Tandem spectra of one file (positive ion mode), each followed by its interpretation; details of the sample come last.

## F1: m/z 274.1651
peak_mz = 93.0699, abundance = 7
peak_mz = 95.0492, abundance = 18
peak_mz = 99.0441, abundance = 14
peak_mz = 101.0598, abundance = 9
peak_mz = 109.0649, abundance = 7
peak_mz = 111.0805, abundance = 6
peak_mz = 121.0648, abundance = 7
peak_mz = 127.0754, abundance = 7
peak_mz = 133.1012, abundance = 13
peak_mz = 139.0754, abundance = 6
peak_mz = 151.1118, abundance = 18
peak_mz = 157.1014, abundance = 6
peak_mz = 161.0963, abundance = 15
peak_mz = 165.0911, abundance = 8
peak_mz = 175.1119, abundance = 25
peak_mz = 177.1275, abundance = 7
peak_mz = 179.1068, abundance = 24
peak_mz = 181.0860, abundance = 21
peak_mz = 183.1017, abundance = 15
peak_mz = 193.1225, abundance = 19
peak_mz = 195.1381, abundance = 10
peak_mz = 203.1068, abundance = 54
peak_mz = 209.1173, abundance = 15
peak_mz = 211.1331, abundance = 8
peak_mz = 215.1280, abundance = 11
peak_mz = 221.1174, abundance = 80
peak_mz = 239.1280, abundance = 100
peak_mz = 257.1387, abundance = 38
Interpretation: Composition C13H24NO5+; not identified further. RT = 273 s.
Peak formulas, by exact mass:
- 93.0699 C7H9+ (C6H15NO5 lost)
- 95.0492 C6H7O+ (C7H17NO4 lost)
- 99.0441 C5H7O2+ (C8H17NO3 lost)
- 101.0598 C5H9O2+ (C8H15NO3 lost)
- 109.0649 C7H9O+ (C6H15NO4 lost)
- 111.0805 C7H11O+ (C6H13NO4 lost)
- 121.0648 C8H9O+ (C5H15NO4 lost)
- 151.1118 C10H15O+ (C3H9NO4 lost)
- 157.1014 C12H13+ (CH11NO5 lost)
- 161.0963 C11H13O+ (C2H11NO4 lost)
- 175.1119 C12H15O+ (CH9NO4 lost)
- 177.1275 C12H17O+ (CH7NO4 lost)
- 179.1068 C11H15O2+ (C2H9NO3 lost)
- 181.0860 C10H13O3+ (C3H11NO2 lost)
- 183.1017 C10H15O3+ (C3H9NO2 lost)
- 193.1225 C12H17O2+ (CH7NO3 lost)
- 195.1381 C12H19O2+ (CH5NO3 lost)
- 203.1068 C13H15O2+ (H9NO3 lost)
- 209.1173 C12H17O3+ (CH7NO2 lost)
- 211.1331 C12H19O3+ (CH5NO2 lost)
- 215.1280 C11H19O4+ (C2H5NO lost)
- 221.1174 C13H17O3+ (2 H2O + NH3 lost)
- 239.1280 C13H19O4+ (H2O + NH3 lost)
- 257.1387 C13H21O5+ (NH3 lost)

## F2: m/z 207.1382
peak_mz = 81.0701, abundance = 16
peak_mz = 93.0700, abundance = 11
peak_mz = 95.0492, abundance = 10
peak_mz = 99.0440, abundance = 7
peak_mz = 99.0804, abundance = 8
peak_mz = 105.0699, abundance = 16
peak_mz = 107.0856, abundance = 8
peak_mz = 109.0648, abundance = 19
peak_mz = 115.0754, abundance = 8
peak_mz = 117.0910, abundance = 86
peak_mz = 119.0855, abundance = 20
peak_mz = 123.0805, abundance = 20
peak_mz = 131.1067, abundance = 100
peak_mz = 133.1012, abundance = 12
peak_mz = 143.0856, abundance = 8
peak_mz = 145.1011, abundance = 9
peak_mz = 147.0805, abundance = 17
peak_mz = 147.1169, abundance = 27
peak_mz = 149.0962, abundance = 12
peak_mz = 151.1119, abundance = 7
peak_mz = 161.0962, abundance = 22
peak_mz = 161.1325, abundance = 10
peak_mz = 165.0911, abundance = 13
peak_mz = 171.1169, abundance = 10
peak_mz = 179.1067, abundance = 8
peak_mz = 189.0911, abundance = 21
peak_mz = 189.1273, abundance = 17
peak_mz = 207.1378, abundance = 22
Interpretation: Composition C13H19O2+; not identified further. RT = 272 s.
Peak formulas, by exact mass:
- 81.0701 C6H9+ (C7H10O2 lost)
- 93.0700 C7H9+ (C6H10O2 lost)
- 95.0492 C6H7O+ (C7H12O lost)
- 99.0440 C5H7O2+ (C8H12 lost)
- 99.0804 C6H11O+ (C7H8O lost)
- 105.0699 C8H9+ (C5H10O2 lost)
- 107.0856 C8H11+ (C5H8O2 lost)
- 109.0648 C7H9O+ (C6H10O lost)
- 115.0754 C6H11O2+ (C7H8 lost)
- 117.0910 C6H13O2+ (C7H6 lost)
- 119.0855 C9H11+ (C4H8O2 lost)
- 131.1067 C7H15O2+ (C6H4 lost)
- 143.0856 C11H11+ (C2H8O2 lost)
- 147.0805 C10H11O+ (C3H8O lost)
- 147.1169 C11H15+ (C2H4O2 lost)
- 151.1119 C10H15O+ (C3H4O lost)
- 161.0962 C11H13O+ (C2H6O lost)
- 161.1325 C12H17+ (CH2O2 lost)
- 171.1169 C13H15+ (2 H2O lost)
- 179.1067 C11H15O2+ (C2H4 lost)
- 189.1273 C13H17O+ (H2O lost)
- 207.1378 C13H19O2+ (precursor)

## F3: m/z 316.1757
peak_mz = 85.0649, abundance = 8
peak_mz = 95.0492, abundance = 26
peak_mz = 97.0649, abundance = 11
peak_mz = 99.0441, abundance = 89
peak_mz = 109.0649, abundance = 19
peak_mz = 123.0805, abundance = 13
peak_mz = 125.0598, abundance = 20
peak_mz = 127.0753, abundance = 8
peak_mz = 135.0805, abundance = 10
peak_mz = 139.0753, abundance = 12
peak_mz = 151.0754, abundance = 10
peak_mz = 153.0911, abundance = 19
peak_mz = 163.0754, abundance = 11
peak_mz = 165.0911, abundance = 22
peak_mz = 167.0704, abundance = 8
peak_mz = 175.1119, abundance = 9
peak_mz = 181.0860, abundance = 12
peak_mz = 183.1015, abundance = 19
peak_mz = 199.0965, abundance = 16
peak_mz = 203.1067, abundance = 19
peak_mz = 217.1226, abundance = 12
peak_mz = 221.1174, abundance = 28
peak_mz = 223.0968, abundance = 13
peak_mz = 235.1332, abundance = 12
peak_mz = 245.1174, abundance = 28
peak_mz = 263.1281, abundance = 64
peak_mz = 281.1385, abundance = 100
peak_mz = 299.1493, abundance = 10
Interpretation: Composition C15H26NO6+; not identified further. RT = 271 s.
Peak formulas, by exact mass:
- 85.0649 C5H9O+
- 95.0492 C6H7O+
- 97.0649 C6H9O+
- 99.0441 C5H7O2+
- 109.0649 C7H9O+
- 151.0754 C9H11O2+ (C6H15NO4 lost)
- 163.0754 C10H11O2+ (C5H15NO4 lost)
- 167.0704 C9H11O3+ (C6H15NO3 lost)
- 175.1119 C12H15O+ (C3H11NO5 lost)
- 181.0860 C10H13O3+ (C5H13NO3 lost)
- 183.1015 C10H15O3+ (C5H11NO3 lost)
- 199.0965 C10H15O4+ (C5H11NO2 lost)
- 203.1067 C13H15O2+ (C2H11NO4 lost)
- 217.1226 C14H17O2+ (CH9NO4 lost)
- 221.1174 C13H17O3+ (C2H9NO3 lost)
- 223.0968 C12H15O4+ (C3H11NO2 lost)
- 235.1332 C14H19O3+ (CH7NO3 lost)
- 245.1174 C15H17O3+ (H9NO3 lost)
- 263.1281 C15H19O4+ (2 H2O + NH3 lost)
- 281.1385 C15H21O5+ (H2O + NH3 lost)
- 299.1493 C15H23O6+ (NH3 lost)

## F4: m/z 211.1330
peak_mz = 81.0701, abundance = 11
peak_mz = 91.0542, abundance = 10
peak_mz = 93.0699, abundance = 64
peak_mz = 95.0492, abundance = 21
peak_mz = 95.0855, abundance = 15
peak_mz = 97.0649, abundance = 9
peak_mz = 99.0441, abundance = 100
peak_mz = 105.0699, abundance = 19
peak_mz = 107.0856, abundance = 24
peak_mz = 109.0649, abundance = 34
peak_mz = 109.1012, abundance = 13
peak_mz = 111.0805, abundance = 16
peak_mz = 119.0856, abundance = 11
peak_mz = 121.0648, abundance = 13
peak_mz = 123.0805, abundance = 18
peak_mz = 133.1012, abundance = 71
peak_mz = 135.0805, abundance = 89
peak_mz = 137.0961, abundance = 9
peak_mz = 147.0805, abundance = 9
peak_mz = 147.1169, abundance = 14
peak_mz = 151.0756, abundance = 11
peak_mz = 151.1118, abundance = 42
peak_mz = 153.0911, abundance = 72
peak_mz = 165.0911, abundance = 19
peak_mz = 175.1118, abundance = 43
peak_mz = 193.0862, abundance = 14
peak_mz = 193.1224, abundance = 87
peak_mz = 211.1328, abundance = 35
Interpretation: Likely formula C12H18O3 ([M+H]+, ion C12H19O3+). RT = 273 s.
Peak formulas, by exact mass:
- 81.0701 C6H9+ (C6H10O3 lost)
- 91.0542 C7H7+ (C5H12O3 lost)
- 93.0699 C7H9+ (C5H10O3 lost)
- 95.0492 C6H7O+ (C6H12O2 lost)
- 95.0855 C7H11+ (C5H8O3 lost)
- 97.0649 C6H9O+ (C6H10O2 lost)
- 99.0441 C5H7O2+ (C7H12O lost)
- 105.0699 C8H9+ (C4H10O3 lost)
- 107.0856 C8H11+ (C4H8O3 lost)
- 109.0649 C7H9O+ (C5H10O2 lost)
- 109.1012 C8H13+ (C4H6O3 lost)
- 111.0805 C7H11O+ (C5H8O2 lost)
- 119.0856 C9H11+ (C3H8O3 lost)
- 121.0648 C8H9O+ (C4H10O2 lost)
- 137.0961 C9H13O+ (C3H6O2 lost)
- 147.0805 C10H11O+ (C2H8O2 lost)
- 147.1169 C11H15+ (CH2O2 + H2O lost)
- 151.0756 C9H11O2+ (C3H8O lost)
- 151.1118 C10H15O+ (C2H4O2 lost)
- 175.1118 C12H15O+ (2 H2O lost)
- 193.1224 C12H17O2+ (H2O lost)
- 211.1328 C12H19O3+ (precursor)

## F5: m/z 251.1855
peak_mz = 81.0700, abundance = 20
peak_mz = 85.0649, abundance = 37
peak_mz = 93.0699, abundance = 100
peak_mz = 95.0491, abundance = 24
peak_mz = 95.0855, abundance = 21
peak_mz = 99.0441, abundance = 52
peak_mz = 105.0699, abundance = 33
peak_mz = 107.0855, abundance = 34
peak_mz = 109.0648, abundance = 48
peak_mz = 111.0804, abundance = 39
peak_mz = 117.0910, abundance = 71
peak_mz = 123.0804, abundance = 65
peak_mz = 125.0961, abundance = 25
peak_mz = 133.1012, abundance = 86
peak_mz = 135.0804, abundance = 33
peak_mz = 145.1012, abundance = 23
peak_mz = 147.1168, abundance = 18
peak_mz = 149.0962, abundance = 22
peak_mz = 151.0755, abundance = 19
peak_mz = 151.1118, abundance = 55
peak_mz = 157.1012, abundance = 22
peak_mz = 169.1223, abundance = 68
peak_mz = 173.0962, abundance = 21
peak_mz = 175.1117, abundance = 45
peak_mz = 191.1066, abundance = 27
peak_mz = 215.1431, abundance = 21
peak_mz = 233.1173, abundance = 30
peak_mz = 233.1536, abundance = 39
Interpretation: Likely formula C12H26O5 ([M+H]+, ion C12H27O5+). RT = 275 s.
Peak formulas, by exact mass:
- 81.0700 C6H9+ (C6H18O5 lost)
- 85.0649 C5H9O+ (C7H18O4 lost)
- 93.0699 C7H9+ (C5H18O5 lost)
- 95.0491 C6H7O+ (C6H20O4 lost)
- 95.0855 C7H11+ (C5H16O5 lost)
- 99.0441 C5H7O2+ (C7H20O3 lost)
- 105.0699 C8H9+ (C4H18O5 lost)
- 107.0855 C8H11+ (C4H16O5 lost)
- 109.0648 C7H9O+ (C5H18O4 lost)
- 111.0804 C7H11O+ (C5H16O4 lost)
- 117.0910 C6H13O2+ (C6H14O3 lost)
- 147.1168 C11H15+ (CH12O5 lost)
- 151.1118 C10H15O+ (C2H12O4 lost)
- 169.1223 C10H17O2+ (C2H10O3 lost)

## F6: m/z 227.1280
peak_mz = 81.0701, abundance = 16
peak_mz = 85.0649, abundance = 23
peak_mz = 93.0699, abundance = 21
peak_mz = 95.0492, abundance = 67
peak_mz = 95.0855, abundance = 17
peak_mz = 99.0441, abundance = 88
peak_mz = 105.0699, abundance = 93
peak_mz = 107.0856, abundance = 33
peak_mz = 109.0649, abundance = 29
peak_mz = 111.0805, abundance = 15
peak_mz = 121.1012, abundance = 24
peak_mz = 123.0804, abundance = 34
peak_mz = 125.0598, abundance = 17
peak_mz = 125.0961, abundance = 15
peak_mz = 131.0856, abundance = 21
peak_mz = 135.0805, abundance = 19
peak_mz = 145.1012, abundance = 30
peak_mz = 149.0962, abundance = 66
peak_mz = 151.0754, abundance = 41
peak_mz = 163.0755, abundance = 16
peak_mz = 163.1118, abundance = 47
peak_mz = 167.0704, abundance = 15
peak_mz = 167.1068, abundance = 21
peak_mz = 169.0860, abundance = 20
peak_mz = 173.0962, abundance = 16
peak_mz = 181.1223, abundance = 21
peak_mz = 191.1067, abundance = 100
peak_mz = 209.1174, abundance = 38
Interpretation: Composition C12H19O4+; not identified further. RT = 272 s.
Peak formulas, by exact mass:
- 81.0701 C6H9+ (C6H10O4 lost)
- 85.0649 C5H9O+ (C7H10O3 lost)
- 93.0699 C7H9+ (C5H10O4 lost)
- 95.0492 C6H7O+ (C6H12O3 lost)
- 95.0855 C7H11+ (C5H8O4 lost)
- 99.0441 C5H7O2+ (C7H12O2 lost)
- 105.0699 C8H9+ (C4H10O4 lost)
- 107.0856 C8H11+ (C4H8O4 lost)
- 109.0649 C7H9O+ (C5H10O3 lost)
- 111.0805 C7H11O+ (C5H8O3 lost)
- 131.0856 C10H11+ (C2H8O4 lost)
- 151.0754 C9H11O2+ (C3H8O2 lost)
- 163.0755 C10H11O2+ (C2H8O2 lost)
- 163.1118 C11H15O+ (CH2O2 + H2O lost)
- 167.0704 C9H11O3+ (C3H8O lost)
- 169.0860 C9H13O3+ (C3H6O lost)
- 173.0962 C12H13O+ (3 H2O lost)
- 181.1223 C11H17O2+ (CH2O2 lost)
- 191.1067 C12H15O2+ (2 H2O lost)
- 209.1174 C12H17O3+ (H2O lost)

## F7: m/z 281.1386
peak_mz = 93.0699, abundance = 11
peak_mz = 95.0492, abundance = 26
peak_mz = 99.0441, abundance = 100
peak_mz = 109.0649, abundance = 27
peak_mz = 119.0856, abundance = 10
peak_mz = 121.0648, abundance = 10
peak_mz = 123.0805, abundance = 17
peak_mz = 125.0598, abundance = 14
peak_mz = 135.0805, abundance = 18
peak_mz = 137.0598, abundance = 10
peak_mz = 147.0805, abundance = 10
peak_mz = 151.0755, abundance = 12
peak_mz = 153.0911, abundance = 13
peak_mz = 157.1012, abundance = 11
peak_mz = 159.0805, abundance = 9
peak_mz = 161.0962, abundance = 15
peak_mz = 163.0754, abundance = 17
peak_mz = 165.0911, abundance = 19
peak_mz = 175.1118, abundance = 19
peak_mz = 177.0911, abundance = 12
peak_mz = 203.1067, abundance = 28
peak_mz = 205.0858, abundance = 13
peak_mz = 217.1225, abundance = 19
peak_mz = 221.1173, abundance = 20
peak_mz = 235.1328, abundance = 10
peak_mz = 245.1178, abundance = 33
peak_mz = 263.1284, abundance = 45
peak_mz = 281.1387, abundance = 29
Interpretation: Composition C15H21O5+; not identified further. RT = 274 s.
Peak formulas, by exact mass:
- 93.0699 C7H9+ (C8H12O5 lost)
- 95.0492 C6H7O+ (C9H14O4 lost)
- 99.0441 C5H7O2+ (C10H14O3 lost)
- 109.0649 C7H9O+ (C8H12O4 lost)
- 119.0856 C9H11+ (C6H10O5 lost)
- 121.0648 C8H9O+ (C7H12O4 lost)
- 137.0598 C8H9O2+ (C7H12O3 lost)
- 147.0805 C10H11O+ (C5H10O4 lost)
- 151.0755 C9H11O2+ (C6H10O3 lost)
- 157.1012 C12H13+ (C3H8O5 lost)
- 159.0805 C11H11O+ (C4H10O4 lost)
- 161.0962 C11H13O+ (C4H8O4 lost)
- 163.0754 C10H11O2+ (C5H10O3 lost)
- 175.1118 C12H15O+ (C3H6O4 lost)
- 177.0911 C11H13O2+ (C4H8O3 lost)
- 203.1067 C13H15O2+ (C2H6O3 lost)
- 205.0858 C12H13O3+ (C3H8O2 lost)
- 217.1225 C14H17O2+ (CH2O2 + H2O lost)
- 221.1173 C13H17O3+ (C2H4O2 lost)
- 235.1328 C14H19O3+ (CH2O2 lost)
- 245.1178 C15H17O3+ (2 H2O lost)
- 263.1284 C15H19O4+ (H2O lost)
- 281.1387 C15H21O5+ (precursor)

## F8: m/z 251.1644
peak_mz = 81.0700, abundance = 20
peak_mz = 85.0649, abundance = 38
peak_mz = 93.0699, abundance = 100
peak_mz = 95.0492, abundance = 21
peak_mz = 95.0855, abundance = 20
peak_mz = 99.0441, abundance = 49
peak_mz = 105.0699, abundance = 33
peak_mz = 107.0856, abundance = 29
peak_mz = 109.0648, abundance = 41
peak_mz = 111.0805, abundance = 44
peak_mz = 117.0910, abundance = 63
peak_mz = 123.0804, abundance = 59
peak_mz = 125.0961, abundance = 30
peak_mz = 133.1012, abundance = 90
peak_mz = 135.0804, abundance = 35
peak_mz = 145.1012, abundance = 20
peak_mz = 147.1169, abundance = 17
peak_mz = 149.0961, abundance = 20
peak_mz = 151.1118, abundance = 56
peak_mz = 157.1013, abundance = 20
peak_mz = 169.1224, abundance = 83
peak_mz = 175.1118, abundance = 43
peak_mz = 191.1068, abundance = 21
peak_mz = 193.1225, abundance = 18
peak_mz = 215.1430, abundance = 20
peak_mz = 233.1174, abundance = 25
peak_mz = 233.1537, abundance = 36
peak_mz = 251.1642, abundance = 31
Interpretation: Composition C15H23O3+; not identified further. RT = 274 s.
Peak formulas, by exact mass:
- 81.0700 C6H9+ (C9H14O3 lost)
- 85.0649 C5H9O+ (C10H14O2 lost)
- 93.0699 C7H9+ (C8H14O3 lost)
- 95.0492 C6H7O+ (C9H16O2 lost)
- 95.0855 C7H11+ (C8H12O3 lost)
- 99.0441 C5H7O2+ (C10H16O lost)
- 105.0699 C8H9+ (C7H14O3 lost)
- 107.0856 C8H11+ (C7H12O3 lost)
- 109.0648 C7H9O+ (C8H14O2 lost)
- 111.0805 C7H11O+ (C8H12O2 lost)
- 117.0910 C6H13O2+ (C9H10O lost)
- 147.1169 C11H15+ (C4H8O3 lost)
- 151.1118 C10H15O+ (C5H8O2 lost)
- 157.1013 C12H13+ (C3H10O3 lost)
- 169.1224 C10H17O2+ (C5H6O lost)
- 175.1118 C12H15O+ (C3H8O2 lost)
- 191.1068 C12H15O2+ (C3H8O lost)
- 193.1225 C12H17O2+ (C3H6O lost)
- 215.1430 C15H19O+ (2 H2O lost)
- 233.1537 C15H21O2+ (H2O lost)
- 251.1642 C15H23O3+ (precursor)

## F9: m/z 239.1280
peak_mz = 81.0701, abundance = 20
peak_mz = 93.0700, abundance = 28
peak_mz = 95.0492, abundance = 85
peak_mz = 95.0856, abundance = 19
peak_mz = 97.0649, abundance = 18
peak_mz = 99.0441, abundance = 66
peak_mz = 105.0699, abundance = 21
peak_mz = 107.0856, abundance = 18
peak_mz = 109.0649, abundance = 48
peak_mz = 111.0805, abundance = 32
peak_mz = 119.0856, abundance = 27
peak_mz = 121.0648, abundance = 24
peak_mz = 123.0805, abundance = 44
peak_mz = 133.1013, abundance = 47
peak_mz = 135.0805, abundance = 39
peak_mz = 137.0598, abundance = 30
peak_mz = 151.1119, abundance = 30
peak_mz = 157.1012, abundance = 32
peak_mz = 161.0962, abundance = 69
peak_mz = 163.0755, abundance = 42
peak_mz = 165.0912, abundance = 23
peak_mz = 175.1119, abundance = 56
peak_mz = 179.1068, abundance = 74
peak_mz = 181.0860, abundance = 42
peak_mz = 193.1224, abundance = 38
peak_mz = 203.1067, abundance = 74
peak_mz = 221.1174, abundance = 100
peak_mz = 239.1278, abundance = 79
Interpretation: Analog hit: artemisinin | CC1CCC2C(C)C(=O)OC3OC4(C)CCC1C32OO4 | [M+H-H2O]+ | delta -26.0157 | -C2H2. Ion formula C13H19O4+. Treat the relationship as a lead only. RT = 272 s.
Peak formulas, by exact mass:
- 81.0701 C6H9+ (C7H10O4 lost)
- 93.0700 C7H9+ (C6H10O4 lost)
- 95.0492 C6H7O+ (C7H12O3 lost)
- 95.0856 C7H11+ (C6H8O4 lost)
- 97.0649 C6H9O+ (C7H10O3 lost)
- 99.0441 C5H7O2+ (C8H12O2 lost)
- 105.0699 C8H9+ (C5H10O4 lost)
- 107.0856 C8H11+ (C5H8O4 lost)
- 109.0649 C7H9O+ (C6H10O3 lost)
- 119.0856 C9H11+ (C4H8O4 lost)
- 121.0648 C8H9O+ (C5H10O3 lost)
- 151.1119 C10H15O+ (C3H4O3 lost)
- 157.1012 C12H13+ (CH6O4 lost)
- 161.0962 C11H13O+ (C2H6O3 lost)
- 163.0755 C10H11O2+ (C3H8O2 lost)
- 175.1119 C12H15O+ (CH2O2 + H2O lost)
- 179.1068 C11H15O2+ (C2H4O2 lost)
- 181.0860 C10H13O3+ (C3H6O lost)
- 193.1224 C12H17O2+ (CH2O2 lost)
- 203.1067 C13H15O2+ (2 H2O lost)
- 221.1174 C13H17O3+ (H2O lost)
- 239.1278 C13H19O4+ (precursor)

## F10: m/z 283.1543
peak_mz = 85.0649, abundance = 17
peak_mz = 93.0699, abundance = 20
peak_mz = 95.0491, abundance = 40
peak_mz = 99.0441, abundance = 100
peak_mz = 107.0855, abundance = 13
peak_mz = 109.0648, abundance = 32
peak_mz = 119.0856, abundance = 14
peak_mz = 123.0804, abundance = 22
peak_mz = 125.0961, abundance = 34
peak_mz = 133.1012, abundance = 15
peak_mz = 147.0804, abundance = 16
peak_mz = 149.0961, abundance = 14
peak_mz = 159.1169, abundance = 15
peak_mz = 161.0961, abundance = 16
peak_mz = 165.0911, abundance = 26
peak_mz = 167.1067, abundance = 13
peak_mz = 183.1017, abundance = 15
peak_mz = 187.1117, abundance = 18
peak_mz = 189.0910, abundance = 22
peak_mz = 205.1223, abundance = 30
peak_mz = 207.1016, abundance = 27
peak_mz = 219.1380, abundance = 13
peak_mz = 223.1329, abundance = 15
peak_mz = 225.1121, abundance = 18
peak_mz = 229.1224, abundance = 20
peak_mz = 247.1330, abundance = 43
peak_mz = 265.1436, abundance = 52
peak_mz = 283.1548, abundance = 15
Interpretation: Composition C15H23O5+; not identified further. RT = 275 s.
Peak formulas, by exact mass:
- 85.0649 C5H9O+ (C10H14O4 lost)
- 93.0699 C7H9+ (C8H14O5 lost)
- 95.0491 C6H7O+ (C9H16O4 lost)
- 99.0441 C5H7O2+ (C10H16O3 lost)
- 107.0855 C8H11+ (C7H12O5 lost)
- 109.0648 C7H9O+ (C8H14O4 lost)
- 119.0856 C9H11+ (C6H12O5 lost)
- 147.0804 C10H11O+ (C5H12O4 lost)
- 159.1169 C12H15+ (C3H8O5 lost)
- 161.0961 C11H13O+ (C4H10O4 lost)
- 183.1017 C10H15O3+ (C5H8O2 lost)
- 187.1117 C13H15O+ (C2H8O4 lost)
- 189.0910 C12H13O2+ (C3H10O3 lost)
- 205.1223 C13H17O2+ (C2H6O3 lost)
- 207.1016 C12H15O3+ (C3H8O2 lost)
- 219.1380 C14H19O2+ (CH2O2 + H2O lost)
- 223.1329 C13H19O3+ (C2H4O2 lost)
- 225.1121 C12H17O4+ (C3H6O lost)
- 229.1224 C15H17O2+ (3 H2O lost)
- 247.1330 C15H19O3+ (2 H2O lost)
- 265.1436 C15H21O4+ (H2O lost)
- 283.1548 C15H23O5+ (precursor)

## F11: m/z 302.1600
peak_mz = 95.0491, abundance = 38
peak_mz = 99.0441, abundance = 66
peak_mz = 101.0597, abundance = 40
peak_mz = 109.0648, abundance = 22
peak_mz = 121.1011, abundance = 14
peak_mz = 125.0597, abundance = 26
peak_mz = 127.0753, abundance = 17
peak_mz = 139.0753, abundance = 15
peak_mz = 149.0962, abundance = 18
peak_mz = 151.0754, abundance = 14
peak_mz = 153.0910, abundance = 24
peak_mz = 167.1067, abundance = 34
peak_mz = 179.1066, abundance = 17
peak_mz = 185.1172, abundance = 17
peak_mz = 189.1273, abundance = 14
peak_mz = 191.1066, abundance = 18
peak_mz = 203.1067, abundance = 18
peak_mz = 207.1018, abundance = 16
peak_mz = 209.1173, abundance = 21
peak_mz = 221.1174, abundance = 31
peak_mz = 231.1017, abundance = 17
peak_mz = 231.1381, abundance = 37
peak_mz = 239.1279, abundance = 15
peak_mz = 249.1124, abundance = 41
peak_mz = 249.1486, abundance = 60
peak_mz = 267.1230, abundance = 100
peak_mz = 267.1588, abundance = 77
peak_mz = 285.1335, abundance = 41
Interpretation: Likely formula C14H20O6 ([M+NH4]+, ion C14H24NO6+). RT = 272 s.
Peak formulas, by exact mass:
- 95.0491 C6H7O+
- 99.0441 C5H7O2+
- 101.0597 C5H9O2+
- 109.0648 C7H9O+ (C7H15NO5 lost)
- 151.0754 C9H11O2+ (C5H13NO4 lost)
- 179.1066 C11H15O2+ (C3H9NO4 lost)
- 185.1172 C10H17O3+ (C4H7NO3 lost)
- 189.1273 C13H17O+ (CH7NO5 lost)
- 191.1066 C12H15O2+ (C2H9NO4 lost)
- 203.1067 C13H15O2+ (CH9NO4 lost)
- 207.1018 C12H15O3+ (C2H9NO3 lost)
- 209.1173 C12H17O3+ (C2H7NO3 lost)
- 221.1174 C13H17O3+ (CH7NO3 lost)
- 231.1017 C14H15O3+ (H9NO3 lost)
- 239.1279 C13H19O4+ (CH5NO2 lost)
- 249.1124 C14H17O4+ (2 H2O + NH3 lost)
- 267.1230 C14H19O5+ (H2O + NH3 lost)
- 285.1335 C14H21O6+ (NH3 lost)

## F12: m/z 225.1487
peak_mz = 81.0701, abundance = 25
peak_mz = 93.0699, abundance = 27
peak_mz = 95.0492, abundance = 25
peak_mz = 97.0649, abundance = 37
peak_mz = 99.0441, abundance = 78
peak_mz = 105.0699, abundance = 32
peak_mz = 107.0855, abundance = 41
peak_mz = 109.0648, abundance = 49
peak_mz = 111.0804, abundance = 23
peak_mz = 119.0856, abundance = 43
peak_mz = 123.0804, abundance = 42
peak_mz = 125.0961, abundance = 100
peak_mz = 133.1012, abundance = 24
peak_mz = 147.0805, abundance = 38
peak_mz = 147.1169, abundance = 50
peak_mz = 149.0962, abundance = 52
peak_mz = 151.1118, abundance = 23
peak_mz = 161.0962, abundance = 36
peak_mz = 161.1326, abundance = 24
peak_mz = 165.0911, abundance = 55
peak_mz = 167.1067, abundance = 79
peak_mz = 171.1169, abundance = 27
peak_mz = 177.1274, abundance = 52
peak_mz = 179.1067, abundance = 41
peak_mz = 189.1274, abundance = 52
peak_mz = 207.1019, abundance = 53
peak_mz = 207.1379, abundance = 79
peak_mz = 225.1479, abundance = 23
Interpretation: Composition C13H21O3+; not identified further. RT = 273 s.
Peak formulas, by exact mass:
- 81.0701 C6H9+ (C7H12O3 lost)
- 93.0699 C7H9+ (C6H12O3 lost)
- 95.0492 C6H7O+ (C7H14O2 lost)
- 97.0649 C6H9O+ (C7H12O2 lost)
- 99.0441 C5H7O2+ (C8H14O lost)
- 105.0699 C8H9+ (C5H12O3 lost)
- 107.0855 C8H11+ (C5H10O3 lost)
- 109.0648 C7H9O+ (C6H12O2 lost)
- 111.0804 C7H11O+ (C6H10O2 lost)
- 119.0856 C9H11+ (C4H10O3 lost)
- 147.0805 C10H11O+ (C3H10O2 lost)
- 147.1169 C11H15+ (C2H6O3 lost)
- 151.1118 C10H15O+ (C3H6O2 lost)
- 161.0962 C11H13O+ (C2H8O2 lost)
- 161.1326 C12H17+ (CH2O2 + H2O lost)
- 171.1169 C13H15+ (3 H2O lost)
- 177.1274 C12H17O+ (CH4O2 lost)
- 179.1067 C11H15O2+ (C2H6O lost)
- 189.1274 C13H17O+ (2 H2O lost)
- 207.1379 C13H19O2+ (H2O lost)
- 225.1479 C13H21O3+ (precursor)

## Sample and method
Source given for the study: environmental samples
Mass spectrometer: Q Exactive
Study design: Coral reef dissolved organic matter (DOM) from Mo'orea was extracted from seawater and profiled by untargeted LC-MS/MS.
Method: Q Exactive LC-MS/MS, PPL extract
Setting: coral reef, Mo'orea
Material: seawater DOM (PPL extract)
Data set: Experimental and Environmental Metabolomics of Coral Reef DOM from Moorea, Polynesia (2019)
